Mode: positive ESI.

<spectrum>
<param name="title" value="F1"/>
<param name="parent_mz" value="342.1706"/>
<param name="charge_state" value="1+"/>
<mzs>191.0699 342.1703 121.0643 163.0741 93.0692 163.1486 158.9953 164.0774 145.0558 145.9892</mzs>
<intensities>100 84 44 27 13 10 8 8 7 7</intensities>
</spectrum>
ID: The ion is C20H24NO4+. Eluted at 4.2 min.
Assigned peaks: 93.0692 C7H9+; 121.0643 C8H9O+; 163.1486 C12H19+ (C8H5NO4 lost); 191.0699 C11H11O3+ (C9H13NO lost); 342.1703 C20H24NO4+ precursor

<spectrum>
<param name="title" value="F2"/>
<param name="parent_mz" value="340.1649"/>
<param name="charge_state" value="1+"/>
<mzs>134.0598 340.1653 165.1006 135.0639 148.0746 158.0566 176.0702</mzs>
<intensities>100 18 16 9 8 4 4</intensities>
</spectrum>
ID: Likely formula C19H21N3O3 ([M+H]+, ion C19H22N3O3+). Eluted at 4.3 min.
Assigned peaks: 134.0598 C8H8NO+; 148.0746 C9H10NO+ (C10H12N2O2 lost); 158.0566 C5H8N3O3+ (C14H14 lost); 176.0702 C10H10NO2+ (C9H12N2O lost); 340.1653 C19H22N3O3+ precursor

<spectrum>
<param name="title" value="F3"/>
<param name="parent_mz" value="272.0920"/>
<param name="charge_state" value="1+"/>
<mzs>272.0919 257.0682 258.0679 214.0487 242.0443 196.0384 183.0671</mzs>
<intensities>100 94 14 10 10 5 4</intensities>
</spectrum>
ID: Likely formula C15H13NO4 ([M+H]+, ion C15H14NO4+). Eluted at 4.4 min.
Assigned peaks: 214.0487 C12H8NO3+ (C3H6O lost); 242.0443 C13H8NO4+ (C2H6 lost); 257.0682 C14H11NO4+•; 272.0919 C15H14NO4+ precursor

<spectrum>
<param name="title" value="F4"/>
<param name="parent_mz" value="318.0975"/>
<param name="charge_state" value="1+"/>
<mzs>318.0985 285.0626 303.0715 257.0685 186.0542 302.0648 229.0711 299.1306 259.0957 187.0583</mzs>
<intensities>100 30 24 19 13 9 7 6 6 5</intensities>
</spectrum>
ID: Likely formula C16H15NO6 ([M+H]+, ion C16H16NO6+). Class: Quinolines and derivatives. Eluted at 4.4 min.
Assigned peaks: 186.0542 C11H8NO2+ (C5H8O4 lost); 229.0711 C10H13O6+ (C6H3N lost); 257.0685 C14H11NO4+•; 259.0957 C15H15O4+ (CHNO2 lost); 285.0626 C15H11NO5+•; 302.0648 C15H12NO6+ (CH4 lost); 318.0985 C16H16NO6+ precursor

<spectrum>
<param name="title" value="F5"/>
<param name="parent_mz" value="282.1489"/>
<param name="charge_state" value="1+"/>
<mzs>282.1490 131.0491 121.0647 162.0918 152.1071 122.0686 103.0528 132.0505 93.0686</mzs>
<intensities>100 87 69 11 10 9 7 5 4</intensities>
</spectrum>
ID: Likely formula C18H19NO2 ([M+H]+, ion C18H20NO2+). Class: Cinnamic acids and derivatives. Eluted at 4.5 min.
Assigned peaks: 121.0647 C8H9O+ (C10H11NO lost); 131.0491 C9H7O+ (C9H13NO lost); 152.1071 C9H14NO+ (C9H6O lost); 162.0918 C10H12NO+ (C8H8O lost); 282.1490 C18H20NO2+ precursor
Candidates for C18H19NO2 [M+H]+, with the chance of each: CN(CCc1ccc(O)cc1)C(=O)C=Cc1ccccc1 (in silico) 20%; something else 80%

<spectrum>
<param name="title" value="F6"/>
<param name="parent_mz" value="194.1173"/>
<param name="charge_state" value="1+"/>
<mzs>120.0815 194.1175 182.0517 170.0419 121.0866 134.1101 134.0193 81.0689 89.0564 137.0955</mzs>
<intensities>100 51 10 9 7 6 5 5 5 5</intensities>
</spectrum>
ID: Likely formula C11H15NO2 ([M+H]+, ion C11H16NO2+). Eluted at 4.7 min.
Assigned peaks: 81.0689 C6H9+ (C5H7NO2 lost); 120.0815 C8H10N+ (C3H6O2 lost); 137.0955 C9H13O+ (C2H3NO lost); 194.1175 C11H16NO2+ precursor

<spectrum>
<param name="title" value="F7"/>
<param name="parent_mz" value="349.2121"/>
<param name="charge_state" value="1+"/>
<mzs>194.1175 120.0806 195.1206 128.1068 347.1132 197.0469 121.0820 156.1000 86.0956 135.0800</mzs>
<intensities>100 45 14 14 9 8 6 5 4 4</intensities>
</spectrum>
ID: Likely formula C19H28N2O4 ([M+H]+, ion C19H29N2O4+). Class: Carboxylic acids and derivatives. Eluted at 4.7 min.
Assigned peaks: 86.0956 C5H12N+; 120.0806 C8H10N+; 128.1068 C7H14NO+; 135.0800 C9H11O+; 194.1175 C11H16NO2+ (C8H13NO2 lost)
Candidates for C19H28N2O4 [M+H]+, with the chance of each: CCOC(=O)C(Cc1ccccc1)NC(=O)C(CC(C)C)NC(C)=O (in silico) 21%; CCOC(=O)C(Cc1ccccc1)NC(=O)C(NC(C)=O)C(C)CC 8%; something else 71%

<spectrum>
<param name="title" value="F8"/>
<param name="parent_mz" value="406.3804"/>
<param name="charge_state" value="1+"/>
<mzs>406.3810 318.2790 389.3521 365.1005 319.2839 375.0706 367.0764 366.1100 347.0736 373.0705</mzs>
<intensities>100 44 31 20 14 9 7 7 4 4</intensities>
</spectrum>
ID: Lipid FA 18:3 amide of spermidine (C25H47N3O, [M+H]+); chains and positions are not fixed. Eluted at 4.9 min.
Assigned peaks: 318.2790 C21H36NO+ (C4H12N2 lost); 389.3521 C25H45N2O+ (NH3 lost); 406.3810 C25H48N3O+ precursor

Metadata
Source: Citrus sinensis
Mass spectrometer: maXis 4G
Preparation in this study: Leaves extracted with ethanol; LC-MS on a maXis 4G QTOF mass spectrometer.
Study design: Leaf tissue of sweet orange trees from orchards was profiled by untargeted metabolomics. Trees include huanglongbing (greening) affected trees and survivor trees with modest decline.
Material: leaf
Extract: ethanol
Method: maXis 4G LC-MS
Project: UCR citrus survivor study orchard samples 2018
